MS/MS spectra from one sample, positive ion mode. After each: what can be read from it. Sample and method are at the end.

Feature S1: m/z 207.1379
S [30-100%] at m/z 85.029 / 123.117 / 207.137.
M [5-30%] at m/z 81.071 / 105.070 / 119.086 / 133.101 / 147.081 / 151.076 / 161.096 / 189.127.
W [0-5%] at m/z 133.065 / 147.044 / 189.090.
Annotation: Composition C13H19O2+; not identified further. Retention time: 5.2 min.
Peak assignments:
207.137 C13H19O2+ precursor
189.127 C13H17O+ (loss of H2O)
161.096 C11H13O+ (loss of C2H6O)
151.076 C9H11O2+ (loss of C4H8)
147.081 C10H11O+ (loss of C3H8O)
133.101 C10H13+ (loss of C3H6O2)
123.117 C9H15+ (loss of C4H4O2)
119.086 C9H11+ (loss of C4H8O2)
105.070 C8H9+
85.029 C4H5O2+
81.071 C6H9+

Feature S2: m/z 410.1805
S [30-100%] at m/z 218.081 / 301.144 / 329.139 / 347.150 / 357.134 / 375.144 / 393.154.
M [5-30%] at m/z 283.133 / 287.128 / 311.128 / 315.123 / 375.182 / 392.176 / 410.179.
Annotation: Composition C20H28NO8+; not identified further. Retention time: 5.2 min.
Peak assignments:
410.179 C20H28NO8+ precursor
375.144 C20H23O7+ (loss of H2O + NH3)
357.134 C20H21O6+ (loss of 2 H2O + NH3)
347.150 C19H23O6+ (loss of CH5NO2)
329.139 C19H21O5+ (loss of CH7NO3)
315.123 C18H19O5+ (loss of C2H9NO3)
311.128 C19H19O4+ (loss of CH9NO4)
301.144 C18H21O4+
287.128 C17H19O4+
283.133 C18H19O3+
218.081 C12H12NO3+

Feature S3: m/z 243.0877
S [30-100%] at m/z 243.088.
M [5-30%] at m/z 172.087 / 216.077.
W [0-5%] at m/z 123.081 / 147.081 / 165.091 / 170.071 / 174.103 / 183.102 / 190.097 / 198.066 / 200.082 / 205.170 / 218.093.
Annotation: Best structure, with high confidence: lumichrome, Cc1cc2nc3[nH]c(=O)[nH]c(=O)c3nc2cc1C (C12H10N4O2, [M+H]+). Class: Pteridines and derivatives. Retention time: 5.2 min.
Possible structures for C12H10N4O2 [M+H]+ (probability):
lumichrome, Cc1cc2nc3[nH]c(=O)[nH]c(=O)c3nc2cc1C 0.94
something else 0.06
Peak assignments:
243.088 C12H11N4O2+ precursor
216.077 C11H10N3O2+ (loss of HCN)
200.082 C11H10N3O+ (loss of HNCO)
198.066 C11H8N3O+ (loss of CH3NO)
172.087 C10H10N3+ (loss of C2HNO2)
147.081 C10H11O+ (loss of C2N4O)

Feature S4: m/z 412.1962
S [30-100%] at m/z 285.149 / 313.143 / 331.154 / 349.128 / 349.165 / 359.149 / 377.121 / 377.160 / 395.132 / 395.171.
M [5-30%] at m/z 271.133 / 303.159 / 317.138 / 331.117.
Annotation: Likely formula C20H26O8 ([M+NH4]+, ion C20H30NO8+). Retention time: 5.3 min.
Peak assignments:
395.171 C20H27O8+ (loss of NH3)
377.160 C20H25O7+ (loss of H2O + NH3)
359.149 C20H23O6+ (loss of 2 H2O + NH3)
349.165 C19H25O6+ (loss of CH5NO2)
303.159 C18H23O4+
285.149 C18H21O3+
271.133 C17H19O3+

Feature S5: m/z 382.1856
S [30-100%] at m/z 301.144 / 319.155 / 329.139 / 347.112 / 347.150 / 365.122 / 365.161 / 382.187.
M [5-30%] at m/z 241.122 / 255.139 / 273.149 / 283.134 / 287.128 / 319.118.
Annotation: Likely formula C19H24O7 ([M+NH4]+, ion C19H28NO7+). Retention time: 5.3 min.
Peak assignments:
382.187 C19H28NO7+ precursor
365.161 C19H25O7+ (loss of NH3)
347.150 C19H23O6+ (loss of H2O + NH3)
329.139 C19H21O5+ (loss of 2 H2O + NH3)
319.155 C18H23O5+ (loss of CH5NO2)
319.118 C17H19O6+ (loss of C2H9NO)
301.144 C18H21O4+ (loss of CH7NO3)
287.128 C17H19O4+ (loss of C2H9NO3)
283.134 C18H19O3+ (loss of CH9NO4)
273.149 C17H21O3+
255.139 C17H19O2+
241.122 C16H17O2+

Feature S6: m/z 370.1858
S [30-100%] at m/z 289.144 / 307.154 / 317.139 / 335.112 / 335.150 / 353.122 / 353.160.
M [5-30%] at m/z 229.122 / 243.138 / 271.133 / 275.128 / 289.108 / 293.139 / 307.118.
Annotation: Likely formula C18H24O7 ([M+NH4]+, ion C18H28NO7+). Retention time: 5.5 min.
Peak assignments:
353.160 C18H25O7+ (loss of NH3)
335.150 C18H23O6+ (loss of H2O + NH3)
317.139 C18H21O5+ (loss of 2 H2O + NH3)
307.154 C17H23O5+ (loss of CH5NO2)
307.118 C16H19O6+ (loss of C2H9NO)
293.139 C16H21O5+ (loss of C2H7NO2)
289.144 C17H21O4+ (loss of CH7NO3)
289.108 C16H17O5+ (loss of C2H11NO2)
275.128 C16H19O4+ (loss of C2H9NO3)
271.133 C17H19O3+ (loss of CH9NO4)
229.122 C15H17O2+

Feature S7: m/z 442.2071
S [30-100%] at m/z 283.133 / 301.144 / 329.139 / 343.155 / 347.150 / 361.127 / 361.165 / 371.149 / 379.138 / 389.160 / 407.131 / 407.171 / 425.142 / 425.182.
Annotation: Likely formula C21H28O9 ([M+NH4]+, ion C21H32NO9+). Retention time: 5.5 min.
Peak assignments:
425.182 C21H29O9+ (loss of NH3)
407.171 C21H27O8+ (loss of H2O + NH3)
389.160 C21H25O7+ (loss of 2 H2O + NH3)
361.165 C20H25O6+ (loss of CH7NO3)
347.150 C19H23O6+ (loss of C2H9NO3)
343.155 C20H23O5+ (loss of CH9NO4)
329.139 C19H21O5+
301.144 C18H21O4+
283.133 C18H19O3+

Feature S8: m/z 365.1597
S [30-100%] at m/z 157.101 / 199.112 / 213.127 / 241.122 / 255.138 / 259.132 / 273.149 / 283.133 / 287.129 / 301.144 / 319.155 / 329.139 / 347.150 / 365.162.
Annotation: Composition C19H25O7+; not identified further. Retention time: 5.5 min.
Peak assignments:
365.162 C19H25O7+ precursor
347.150 C19H23O6+ (loss of H2O)
329.139 C19H21O5+ (loss of 2 H2O)
319.155 C18H23O5+ (loss of CH2O2)
301.144 C18H21O4+ (loss of CH2O2 + H2O)
287.129 C17H19O4+ (loss of C2H6O3)
283.133 C18H19O3+ (loss of CH6O4)
273.149 C17H21O3+ (loss of C2H4O4)
255.138 C17H19O2+
241.122 C16H17O2+
213.127 C15H17O+
199.112 C14H15O+
157.101 C12H13+

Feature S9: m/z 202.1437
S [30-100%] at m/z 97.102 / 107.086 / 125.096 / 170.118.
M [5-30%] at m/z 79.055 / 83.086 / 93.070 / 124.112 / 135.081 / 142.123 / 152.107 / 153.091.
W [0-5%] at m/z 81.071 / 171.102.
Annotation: Likely formula C10H19NO3 ([M+H]+, ion C10H20NO3+). Class: Fatty Acyls. Retention time: 5.5 min.
Possible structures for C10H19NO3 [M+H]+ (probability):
methyl 9-amino-9-oxononanoate, COC(=O)CCCCCCCC(N)=O 0.42
10-amino-10-oxodecanoic acid, NC(=O)CCCCCCCCC(=O)O 0.03
8-amino-3,6-dimethyl-8-oxooctanoic acid, CC(CCC(C)CC(=O)O)CC(N)=O 0.03
something else 0.52
Peak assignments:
171.102 C9H15O3+ (loss of CH5N)
170.118 C9H16NO2+ (loss of CH4O)
153.091 C9H13O2+ (loss of CH7NO)
152.107 C9H14NO+ (loss of CH6O2)
142.123 C8H16NO+ (loss of C2H4O2)
135.081 C9H11O+ (loss of CH9NO2)
125.096 C8H13O+ (loss of C2H7NO2)
124.112 C8H14N+ (loss of C2H6O3)
107.086 C8H11+ (loss of C2H9NO3)
97.102 C7H13+
93.070 C7H9+
83.086 C6H11+
79.055 C6H7+

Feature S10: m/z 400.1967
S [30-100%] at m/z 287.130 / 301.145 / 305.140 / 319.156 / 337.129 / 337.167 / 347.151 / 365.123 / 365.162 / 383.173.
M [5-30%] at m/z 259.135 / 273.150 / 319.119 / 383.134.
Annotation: Likely formula C19H26O8 ([M+NH4]+, ion C19H30NO8+). Retention time: 5.5 min.
Peak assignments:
365.162 C19H25O7+ (loss of H2O + NH3)
347.151 C19H23O6+ (loss of 2 H2O + NH3)
337.129 C17H21O7+ (loss of C2H9NO)
319.156 C18H23O5+ (loss of CH7NO3)
319.119 C17H19O6+ (loss of C2H11NO2)
305.140 C17H21O5+ (loss of C2H9NO3)
301.145 C18H21O4+ (loss of CH9NO4)
287.130 C17H19O4+
273.150 C17H21O3+
259.135 C16H19O3+

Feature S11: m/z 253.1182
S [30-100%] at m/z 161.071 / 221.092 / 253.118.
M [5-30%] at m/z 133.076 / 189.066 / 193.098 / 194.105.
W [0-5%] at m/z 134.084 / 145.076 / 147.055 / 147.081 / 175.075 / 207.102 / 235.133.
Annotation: Likely formula C12H16N2O4 ([M+H]+, ion C12H17N2O4+). Retention time: 5.6 min.
Possible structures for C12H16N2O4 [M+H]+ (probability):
methyl 3-[5-(3-methoxy-3-oxopropyl)pyrazin-2-yl]propanoate, COC(=O)CCc1cnc(CCC(=O)OC)cn1 0.11
something else 0.89
Peak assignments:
253.118 C12H17N2O4+ precursor
221.092 C11H13N2O3+ (loss of CH4O)
194.105 C10H14N2O2+•
193.098 C10H13N2O2+ (loss of C2H4O2)
189.066 C10H9N2O2+ (loss of C2H8O2)
161.071 C9H9N2O+ (loss of C3H8O3)
147.055 C8H7N2O+
133.076 C8H9N2+

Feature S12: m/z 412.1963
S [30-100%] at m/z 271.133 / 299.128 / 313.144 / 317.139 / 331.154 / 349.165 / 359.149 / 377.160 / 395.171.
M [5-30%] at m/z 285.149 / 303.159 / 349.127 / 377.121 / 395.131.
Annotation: Likely formula C20H26O8 ([M+NH4]+, ion C20H30NO8+). Retention time: 5.7 min.
Peak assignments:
395.171 C20H27O8+ (loss of NH3)
377.160 C20H25O7+ (loss of H2O + NH3)
359.149 C20H23O6+ (loss of 2 H2O + NH3)
349.165 C19H25O6+ (loss of CH5NO2)
317.139 C18H21O5+ (loss of C2H9NO3)
313.144 C19H21O4+ (loss of CH9NO4)
303.159 C18H23O4+
299.128 C18H19O4+
285.149 C18H21O3+
271.133 C17H19O3+

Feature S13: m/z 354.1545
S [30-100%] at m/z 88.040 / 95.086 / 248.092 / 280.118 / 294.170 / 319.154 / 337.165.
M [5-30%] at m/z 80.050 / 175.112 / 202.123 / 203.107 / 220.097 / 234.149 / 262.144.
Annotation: Composition C17H24NO7+; not identified further. Retention time: 5.7 min.
Peak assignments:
280.118 C14H18NO5+ (loss of C3H6O2)
262.144 C15H20NO3+ (loss of C2H4O4)
248.092 C13H14NO4+
234.149 C14H20NO2+
220.097 C12H14NO3+
203.107 C13H15O2+
202.123 C13H16NO+
175.112 C12H15O+
95.086 C7H11+
88.040 C3H6NO2+
80.050 C5H6N+

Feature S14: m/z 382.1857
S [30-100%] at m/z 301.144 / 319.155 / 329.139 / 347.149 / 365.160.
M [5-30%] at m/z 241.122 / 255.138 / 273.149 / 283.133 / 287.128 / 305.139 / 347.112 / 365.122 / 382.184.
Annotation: Likely formula C19H24O7 ([M+NH4]+, ion C19H28NO7+). Retention time: 5.8 min.
Peak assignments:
382.184 C19H28NO7+ precursor
365.160 C19H25O7+ (loss of NH3)
347.149 C19H23O6+ (loss of H2O + NH3)
329.139 C19H21O5+ (loss of 2 H2O + NH3)
319.155 C18H23O5+ (loss of CH5NO2)
305.139 C17H21O5+ (loss of C2H7NO2)
301.144 C18H21O4+ (loss of CH7NO3)
287.128 C17H19O4+ (loss of C2H9NO3)
283.133 C18H19O3+ (loss of CH9NO4)
273.149 C17H21O3+
255.138 C17H19O2+
241.122 C16H17O2+

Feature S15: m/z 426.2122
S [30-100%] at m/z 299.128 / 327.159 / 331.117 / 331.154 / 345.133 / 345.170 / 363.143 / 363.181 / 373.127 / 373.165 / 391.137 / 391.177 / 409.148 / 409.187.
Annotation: Likely formula C21H28O8 ([M+NH4]+, ion C21H32NO8+). Retention time: 5.8 min.
Peak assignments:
409.187 C21H29O8+ (loss of NH3)
391.177 C21H27O7+ (loss of H2O + NH3)
373.165 C21H25O6+ (loss of 2 H2O + NH3)
363.181 C20H27O6+ (loss of CH5NO2)
345.170 C20H25O5+ (loss of CH7NO3)
331.154 C19H23O5+ (loss of C2H9NO3)
327.159 C20H23O4+ (loss of CH9NO4)

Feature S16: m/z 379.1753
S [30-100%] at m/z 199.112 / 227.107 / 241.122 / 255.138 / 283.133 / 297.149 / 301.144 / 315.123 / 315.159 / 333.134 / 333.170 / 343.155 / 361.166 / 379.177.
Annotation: Composition C20H27O7+; not identified further. Retention time: 5.8 min.
Peak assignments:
379.177 C20H27O7+ precursor
361.166 C20H25O6+ (loss of H2O)
343.155 C20H23O5+ (loss of 2 H2O)
333.170 C19H25O5+ (loss of CH2O2)
333.134 C18H21O6+ (loss of C2H6O)
315.159 C19H23O4+ (loss of CH2O2 + H2O)
315.123 C18H19O5+ (loss of C2H8O2)
301.144 C18H21O4+ (loss of C2H6O3)
297.149 C19H21O3+ (loss of CH6O4)
283.133 C18H19O3+ (loss of C2H8O4)
255.138 C17H19O2+
241.122 C16H17O2+
227.107 C15H15O2+
199.112 C14H15O+

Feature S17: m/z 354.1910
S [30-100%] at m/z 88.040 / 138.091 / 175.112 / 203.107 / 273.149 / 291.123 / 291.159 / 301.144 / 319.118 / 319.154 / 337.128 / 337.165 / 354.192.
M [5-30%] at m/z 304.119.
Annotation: Composition C18H28NO6+; not identified further. Retention time: 5.8 min.
Peak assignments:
354.192 C18H28NO6+ precursor
337.165 C18H25O6+ (loss of NH3)
319.154 C18H23O5+ (loss of H2O + NH3)
301.144 C18H21O4+ (loss of 2 H2O + NH3)
291.159 C17H23O4+ (loss of CH5NO2)
291.123 C16H19O5+ (loss of C2H9NO)
273.149 C17H21O3+ (loss of CH7NO3)
203.107 C13H15O2+
175.112 C12H15O+
138.091 C8H12NO+
88.040 C3H6NO2+

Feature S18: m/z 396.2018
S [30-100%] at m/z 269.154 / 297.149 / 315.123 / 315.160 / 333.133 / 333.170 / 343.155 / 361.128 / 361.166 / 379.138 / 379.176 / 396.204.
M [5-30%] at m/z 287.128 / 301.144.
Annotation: Likely formula C20H26O7 ([M+NH4]+, ion C20H30NO7+). Retention time: 5.9 min.
Peak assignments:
396.204 C20H30NO7+ precursor
379.176 C20H27O7+ (loss of NH3)
361.166 C20H25O6+ (loss of H2O + NH3)
343.155 C20H23O5+ (loss of 2 H2O + NH3)
333.170 C19H25O5+ (loss of CH5NO2)
333.133 C18H21O6+ (loss of C2H9NO)
315.160 C19H23O4+ (loss of CH7NO3)
315.123 C18H19O5+ (loss of C2H11NO2)
301.144 C18H21O4+ (loss of C2H9NO3)
297.149 C19H21O3+ (loss of CH9NO4)
287.128 C17H19O4+
269.154 C18H21O2+

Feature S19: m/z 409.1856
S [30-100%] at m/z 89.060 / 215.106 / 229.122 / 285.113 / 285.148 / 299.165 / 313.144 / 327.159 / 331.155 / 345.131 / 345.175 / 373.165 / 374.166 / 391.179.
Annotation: Likely formula C21H28O8 ([M+H]+, ion C21H29O8+). Retention time: 5.9 min.
Peak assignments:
373.165 C21H25O6+ (loss of 2 H2O)
331.155 C19H23O5+ (loss of C2H6O3)
327.159 C20H23O4+ (loss of CH6O4)
313.144 C19H21O4+ (loss of C2H8O4)
299.165 C19H23O3+
229.122 C15H17O2+
89.060 C4H9O2+

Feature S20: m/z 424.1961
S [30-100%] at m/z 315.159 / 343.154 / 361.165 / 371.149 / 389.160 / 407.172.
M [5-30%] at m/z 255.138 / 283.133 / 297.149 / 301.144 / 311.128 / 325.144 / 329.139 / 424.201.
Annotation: Likely formula C21H26O8 ([M+NH4]+, ion C21H30NO8+). Retention time: 6.0 min.
Peak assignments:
424.201 C21H30NO8+ precursor
407.172 C21H27O8+ (loss of NH3)
389.160 C21H25O7+ (loss of H2O + NH3)
371.149 C21H23O6+ (loss of 2 H2O + NH3)
361.165 C20H25O6+ (loss of CH5NO2)
329.139 C19H21O5+ (loss of C2H9NO3)
325.144 C20H21O4+ (loss of CH9NO4)
315.159 C19H23O4+
311.128 C19H19O4+
301.144 C18H21O4+
297.149 C19H21O3+
283.133 C18H19O3+
255.138 C17H19O2+

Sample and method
Source given for the study: environmental samples
Mass spectrometer: Q Exactive
Preparation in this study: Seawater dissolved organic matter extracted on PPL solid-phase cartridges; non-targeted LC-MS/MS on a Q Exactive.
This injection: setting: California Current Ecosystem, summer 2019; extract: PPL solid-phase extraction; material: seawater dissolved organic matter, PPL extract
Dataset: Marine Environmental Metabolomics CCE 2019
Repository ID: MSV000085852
